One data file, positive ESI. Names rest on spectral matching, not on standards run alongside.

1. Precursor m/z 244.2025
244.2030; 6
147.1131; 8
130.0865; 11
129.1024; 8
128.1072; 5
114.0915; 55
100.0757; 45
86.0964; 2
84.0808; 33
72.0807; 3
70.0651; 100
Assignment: Fragment formulas: 130.0865 C6H12NO2+, 129.1024 C6H13N2O+, 114.0915 C6H12NO+, 100.0757 C5H10NO+, 84.0808 C5H10N+, 70.0651 C4H8N+. Composition C12H26N3O2+; not identified further. Retention time: 1.2 min.

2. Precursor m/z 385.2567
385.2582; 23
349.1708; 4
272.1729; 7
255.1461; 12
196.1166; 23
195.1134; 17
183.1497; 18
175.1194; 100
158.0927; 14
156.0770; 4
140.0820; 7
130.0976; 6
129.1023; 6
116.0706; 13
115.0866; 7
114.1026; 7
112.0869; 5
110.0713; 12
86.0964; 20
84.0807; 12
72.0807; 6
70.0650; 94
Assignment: Marker ions: 86.0964 leucine/isoleucine immonium, 70.0650 pyrrolinium (proline/pyrrolidine immonium). [M+H]+ of C17H32N6O4; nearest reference CCC(C)C(N)C(=O)N1CCCC1C(=O)NC(CCCN=C(N)N)C(=O)O, or a close isomer. Retention time: 1.2 min.

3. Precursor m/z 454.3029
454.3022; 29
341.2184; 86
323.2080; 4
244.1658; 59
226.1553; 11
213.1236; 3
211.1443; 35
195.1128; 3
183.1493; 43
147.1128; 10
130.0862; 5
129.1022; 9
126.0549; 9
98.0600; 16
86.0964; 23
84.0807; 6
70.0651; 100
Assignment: Main product ions: 341.2184 C16H29N4O4+, 244.1658 C11H22N3O3+, 183.1493 C10H19N2O+, 70.0651 C4H8N+. Ion C22H40N5O5+, likely [M+H]+ of C22H39N5O5; structure open. Likely class: Polypeptides. Retention time: 1.1 min.
Ranked candidates for C22H39N5O5 [M+H]+: 0.20 CCC(C)C(N)C(=O)N1CCCC1C(=O)N1CCCC1C(=O)NC(CCCCN)C(=O)O (in silico); 0.80 none of these

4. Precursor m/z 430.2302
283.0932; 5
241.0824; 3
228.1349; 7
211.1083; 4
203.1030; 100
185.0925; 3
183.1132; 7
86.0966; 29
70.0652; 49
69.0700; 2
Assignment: Assigned ions: 203.1030 C8H15N2O4+, 183.1132 C9H15N2O2+, 86.0966 C5H12N+, 70.0652 C4H8N+. Ion C18H32N5O7+, likely [M+H]+ of C18H31N5O7; structure open. Likely class: Polypeptides. Retention time: 1.3 min.
Ranked candidates for C18H31N5O7 [M+H]+: 0.14 CCC(C)C(N)C(=O)NC(CC(N)=O)C(=O)N1CCCC1C(=O)NC(CO)C(=O)O (in silico); 0.86 none of these

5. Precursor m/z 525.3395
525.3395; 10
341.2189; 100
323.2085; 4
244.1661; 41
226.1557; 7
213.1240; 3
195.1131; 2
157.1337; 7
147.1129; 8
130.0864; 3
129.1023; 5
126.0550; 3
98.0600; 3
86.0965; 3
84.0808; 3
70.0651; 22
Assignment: Assigned ions: 341.2189 C16H29N4O4+, 244.1661 C11H22N3O3+. Ion C25H45N6O6+, likely [M+H]+ of C25H44N6O6; structure open. Retention time: 1.2 min.
Ranked candidates for C25H44N6O6 [M+H]+: 0.15 CCC(C)C(NC(=O)C(C)N)C(=O)N1CCCC1C(=O)N1CCCC1C(=O)NC(CCCCN)C(=O)O (in silico); 0.09 CC(C)CC(NC(=O)C(C)N)C(=O)N1CCCC1C(=O)N1CCCC1C(=O)NC(CCCCN)C(=O)O (in silico); 0.76 none of these

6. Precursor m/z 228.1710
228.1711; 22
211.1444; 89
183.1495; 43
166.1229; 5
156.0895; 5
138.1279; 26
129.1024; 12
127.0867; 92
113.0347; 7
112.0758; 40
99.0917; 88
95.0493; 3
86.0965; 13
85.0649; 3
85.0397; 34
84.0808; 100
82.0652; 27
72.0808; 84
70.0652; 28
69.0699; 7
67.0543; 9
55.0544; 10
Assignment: Fragments: 211.1444 C11H19N2O2+, 183.1495 C10H19N2O+, 127.0867 C6H11N2O+, 99.0917 C5H11N2+, 84.0808 C5H10N+, 72.0808 C4H10N+. Composition C11H22N3O2+; not identified further. Likely class: Carboxylic acids and derivatives. Retention time: 1.2 min.
Ranked candidates for C11H21N3O2 [M+H]+: 0.10 3-(4-aminobutyl)-6-propan-2-ylpiperazine-2,5-dione, CC(C)C1NC(=O)C(CCCCN)NC1=O (in silico); 0.90 none of these

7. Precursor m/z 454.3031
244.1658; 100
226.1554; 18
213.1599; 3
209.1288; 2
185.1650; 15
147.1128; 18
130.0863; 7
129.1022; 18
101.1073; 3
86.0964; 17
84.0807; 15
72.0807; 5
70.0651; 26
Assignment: Fragment formulas: 244.1658 C11H22N3O3+, 226.1554 C11H20N3O2+, 70.0651 C4H8N+. Composition C22H40N5O5+; not identified further. Likely class: Polypeptides. Retention time: 1.4 min.

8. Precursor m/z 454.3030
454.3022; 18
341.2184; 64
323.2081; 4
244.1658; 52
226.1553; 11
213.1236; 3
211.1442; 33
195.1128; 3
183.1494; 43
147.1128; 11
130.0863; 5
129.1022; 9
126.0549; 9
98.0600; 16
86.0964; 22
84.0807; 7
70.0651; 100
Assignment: Peaks explained: 341.2184 C16H29N4O4+, 244.1658 C11H22N3O3+, 70.0651 C4H8N+. Ion C22H40N5O5+, likely [M+H]+ of C22H39N5O5; structure open. Likely class: Polypeptides. Retention time: 1.3 min.
Ranked candidates for C22H39N5O5 [M+H]+: 0.20 CCC(C)C(N)C(=O)N1CCCC1C(=O)N1CCCC1C(=O)NC(CCCCN)C(=O)O (in silico); 0.80 none of these

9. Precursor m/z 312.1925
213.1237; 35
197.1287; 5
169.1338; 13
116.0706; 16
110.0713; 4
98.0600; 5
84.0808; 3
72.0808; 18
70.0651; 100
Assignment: Characteristic ions: 72.0808 valine immonium, 70.0651 pyrrolinium (proline/pyrrolidine immonium). Val-pro-pro, C15H25N3O4, [M+H]+, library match (level 2). SMILES CC(C)C(N)C(=O)N1CCCC1C(=O)N1CCCC1C(=O)O. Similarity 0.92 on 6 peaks. Retention time: 1.4 min.

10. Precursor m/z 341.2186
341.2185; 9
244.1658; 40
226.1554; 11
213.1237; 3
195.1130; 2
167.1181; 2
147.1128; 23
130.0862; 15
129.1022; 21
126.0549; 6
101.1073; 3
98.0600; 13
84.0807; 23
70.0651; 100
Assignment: Marker ions: 70.0651 pyrrolinium (proline/pyrrolidine immonium). Putatively prolylprolyllysine (C16H28N4O4, [M+H]+): NCCCCC(NC(=O)C1CCCN1C(=O)C1CCCN1)C(=O)O Co-elutes with scan 8, which gives this ion as a fragment: possibly formed in the source. Retention time: 1.3 min.

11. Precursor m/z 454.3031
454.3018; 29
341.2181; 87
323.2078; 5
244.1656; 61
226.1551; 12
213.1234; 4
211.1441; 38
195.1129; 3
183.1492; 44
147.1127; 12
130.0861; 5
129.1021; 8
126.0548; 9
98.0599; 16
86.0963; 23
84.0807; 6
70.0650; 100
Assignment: Fragments: 341.2181 C16H29N4O4+, 244.1656 C11H22N3O3+, 70.0650 C4H8N+. Ion C22H40N5O5+, likely [M+H]+ of C22H39N5O5; structure open. Likely class: Polypeptides. Retention time: 1.2 min.
Ranked candidates for C22H39N5O5 [M+H]+: 0.20 CCC(C)C(N)C(=O)N1CCCC1C(=O)N1CCCC1C(=O)NC(CCCCN)C(=O)O (in silico); 0.80 none of these

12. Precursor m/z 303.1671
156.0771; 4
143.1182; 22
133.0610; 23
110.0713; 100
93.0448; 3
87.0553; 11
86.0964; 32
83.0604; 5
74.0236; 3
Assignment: Main product ions: 143.1182 C7H15N2O+, 133.0610 C4H9N2O3+, 110.0713 C5H8N3+, 87.0553 C3H7N2O+, 86.0964 C5H12N+, 83.0604 C4H7N2+. Ion C12H23N4O5+, likely [M+H]+ of C12H22N4O5; structure open. Retention time: 1.3 min.

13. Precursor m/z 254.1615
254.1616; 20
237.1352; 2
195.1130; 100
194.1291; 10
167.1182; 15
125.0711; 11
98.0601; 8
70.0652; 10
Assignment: Assigned ions: 195.1130 C10H15N2O2+, 194.1291 C10H16N3O+, 167.1182 C9H15N2O+, 125.0711 C6H9N2O+, 98.0601 C5H8NO+, 70.0652 C4H8N+. Composition C11H20N5O2+; not identified further. Retention time: 1.2 min.

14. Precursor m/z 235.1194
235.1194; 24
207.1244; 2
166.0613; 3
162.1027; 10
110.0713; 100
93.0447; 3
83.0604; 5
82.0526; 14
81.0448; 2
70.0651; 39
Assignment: Peaks explained: 110.0713 C5H8N3+, 70.0651 C4H8N+. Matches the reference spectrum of Cyclo(his-pro). Formula C11H14N4O2, ion [M+H]+, structure O=C1NC(Cc2cnc[nH]2)C(=O)N2CCCC12. Retention time: 1.5 min.

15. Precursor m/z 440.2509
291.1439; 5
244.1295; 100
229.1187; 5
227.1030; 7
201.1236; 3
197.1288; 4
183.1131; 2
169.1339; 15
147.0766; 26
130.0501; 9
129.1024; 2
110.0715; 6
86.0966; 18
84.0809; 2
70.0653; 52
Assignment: Main product ions: 244.1295 C10H18N3O4+, 147.0766 C5H11N2O3+, 86.0966 C5H12N+, 70.0653 C4H8N+. Ion C20H34N5O6+, likely [M+H]+ of C20H33N5O6; structure open. Likely class: Polypeptides. Retention time: 1.4 min.
Ranked candidates for C20H33N5O6 [M+H]+: 0.22 CC(C)C(NC(=O)C1CCCN1)C(=O)N1CCCC1C(=O)NC(CCC(N)=O)C(=O)O (in silico); 0.78 none of these

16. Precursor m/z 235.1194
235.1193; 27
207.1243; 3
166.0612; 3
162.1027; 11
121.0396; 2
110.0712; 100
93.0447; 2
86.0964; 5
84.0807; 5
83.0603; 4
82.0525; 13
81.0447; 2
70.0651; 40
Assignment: Fragments: 162.1027 C9H12N3+, 110.0712 C5H8N3+, 83.0603 C4H7N2+, 70.0651 C4H8N+. Cyclo(his-pro), C11H14N4O2, [M+H]+, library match (level 2). SMILES O=C1NC(Cc2cnc[nH]2)C(=O)N2CCCC12. Belongs to Organic acids and derivatives / Carboxylic acids and derivatives. Retention time: 1.3 min.

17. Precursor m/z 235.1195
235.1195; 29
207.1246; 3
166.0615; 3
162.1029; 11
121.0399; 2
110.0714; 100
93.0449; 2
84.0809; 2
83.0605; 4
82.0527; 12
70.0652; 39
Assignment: Fragments: 162.1029 C9H12N3+, 110.0714 C5H8N3+, 70.0652 C4H8N+. Cyclo(his-pro), C11H14N4O2, [M+H]+, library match (level 2). SMILES C(c1cnc[nH]1)C1NC(=O)C2CCCN2C1=O. Class: Organic acids and derivatives > Carboxylic acids and derivatives. Retention time: 1.4 min.

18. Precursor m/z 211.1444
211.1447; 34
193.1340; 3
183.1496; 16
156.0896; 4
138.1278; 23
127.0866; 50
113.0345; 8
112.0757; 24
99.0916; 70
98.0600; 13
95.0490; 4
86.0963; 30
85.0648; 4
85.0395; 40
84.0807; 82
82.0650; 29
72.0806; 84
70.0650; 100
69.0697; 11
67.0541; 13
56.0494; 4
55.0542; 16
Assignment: Fragment formulas: 72.0806 C4H10N+, 70.0650 C4H8N+. Composition C11H19N2O2+; not identified further. Retention time: 1.2 min.

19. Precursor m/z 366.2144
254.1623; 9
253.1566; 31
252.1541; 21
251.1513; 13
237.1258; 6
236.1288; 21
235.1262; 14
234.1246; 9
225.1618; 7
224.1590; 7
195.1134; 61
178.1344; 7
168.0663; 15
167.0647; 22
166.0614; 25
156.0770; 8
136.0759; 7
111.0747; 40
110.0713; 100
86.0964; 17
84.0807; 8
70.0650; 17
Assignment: Assigned ions: 195.1134 C10H15N2O2+, 110.0713 C5H8N3+. Ion C17H28N5O4+, likely [M+H]+ of C17H27N5O4; structure open. Retention time: 1.4 min.
Ranked candidates for C17H27N5O4 [M+H]+: 0.09 CC(C)CC(N)C(=O)NC(Cc1cnc[nH]1)C(=O)N1CCCC1C(=O)O; 0.04 CCC(C)C(N)C(=O)NC(Cc1cnc[nH]1)C(=O)N1CCCC1C(=O)O; 0.87 none of these

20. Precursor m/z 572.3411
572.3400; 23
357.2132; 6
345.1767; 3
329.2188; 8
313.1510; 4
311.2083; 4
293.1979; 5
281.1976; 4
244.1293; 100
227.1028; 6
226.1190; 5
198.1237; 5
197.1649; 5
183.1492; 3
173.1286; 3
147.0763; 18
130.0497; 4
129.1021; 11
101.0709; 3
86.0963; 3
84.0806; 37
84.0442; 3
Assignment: Fragments: 244.1293 C10H18N3O4+, 147.0763 C5H11N2O3+, 84.0806 C5H10N+. Ion C25H46N7O8+, likely [M+H]+ of C25H45N7O8; structure open. Likely class: Polypeptides. Retention time: 1.4 min.

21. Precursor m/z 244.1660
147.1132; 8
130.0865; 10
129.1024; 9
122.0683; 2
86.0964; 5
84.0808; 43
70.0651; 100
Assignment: Assigned ions: 130.0865 C6H12NO2+, 84.0808 C5H10N+, 70.0651 C4H8N+. Composition C11H22N3O3+; not identified further. Likely class: Carboxylic acids and derivatives. May be an in-source fragment. Retention time: 1.4 min.

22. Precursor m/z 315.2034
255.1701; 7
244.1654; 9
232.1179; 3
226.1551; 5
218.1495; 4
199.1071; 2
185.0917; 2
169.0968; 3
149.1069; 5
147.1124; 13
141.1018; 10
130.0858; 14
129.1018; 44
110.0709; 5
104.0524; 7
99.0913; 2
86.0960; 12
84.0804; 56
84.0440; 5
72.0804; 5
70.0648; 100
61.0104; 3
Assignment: Fragments: 84.0804 C5H10N+, 70.0648 C4H8N+. Level 3: C14H26N4O4 | [M+H]+ | alanylprolyllysine or isomer | C(=O)(C(C)N)N1CCCC1C(=O)NC(CCCCN)C(=O)O. Compound class: Organic Polymers / Polypeptides. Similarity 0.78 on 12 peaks. Retention time: 1.4 min.

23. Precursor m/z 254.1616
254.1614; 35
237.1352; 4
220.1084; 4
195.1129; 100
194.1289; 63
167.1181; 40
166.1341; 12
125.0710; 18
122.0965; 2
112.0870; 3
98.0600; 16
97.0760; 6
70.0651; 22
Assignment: Assigned ions: 195.1129 C10H15N2O2+, 194.1289 C10H16N3O+. Composition C11H20N5O2+; not identified further. Likely class: Carboxylic acids and derivatives. Retention time: 1.2 min.

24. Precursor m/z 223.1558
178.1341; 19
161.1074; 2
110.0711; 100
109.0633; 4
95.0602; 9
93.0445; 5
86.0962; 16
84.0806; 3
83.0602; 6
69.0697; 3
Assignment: Composition C11H19N4O+; not identified further. Likely class: Carboxylic acids and derivatives. Retention time: 1.5 min.

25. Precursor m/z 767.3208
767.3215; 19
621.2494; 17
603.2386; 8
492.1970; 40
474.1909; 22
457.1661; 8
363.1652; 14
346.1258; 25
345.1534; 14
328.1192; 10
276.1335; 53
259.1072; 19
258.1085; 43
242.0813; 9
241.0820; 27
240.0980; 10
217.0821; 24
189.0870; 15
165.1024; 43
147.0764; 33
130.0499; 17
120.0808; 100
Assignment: Main product ions: 276.1335 C14H18N3O3+, 258.1085 C10H16N3O5+, 165.1024 C9H13N2O+, 120.0808 C8H10N+. Ion C32H47N8O14+, likely [M+H]+ of C32H46N8O14; structure open. Likely class: Polypeptides. Retention time: 1.5 min.
Ranked candidates for C32H46N8O14 [M+H]+: 0.48 NC(=O)CCC(NC(=O)C(CCC(=O)O)NC(=O)C(CCC(=O)O)NC(=O)C(CO)NC(=O)C(CCC(N)=O)NC(=O)C(N)Cc1ccccc1)C(=O)O; 0.52 none of these

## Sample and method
Sample origin: Escherichia coli
MS platform: Orbitrap ID-X
Run details: medium: LB; extract: XAD resin; method: Orbitrap ID-X LC-MS/MS
Project: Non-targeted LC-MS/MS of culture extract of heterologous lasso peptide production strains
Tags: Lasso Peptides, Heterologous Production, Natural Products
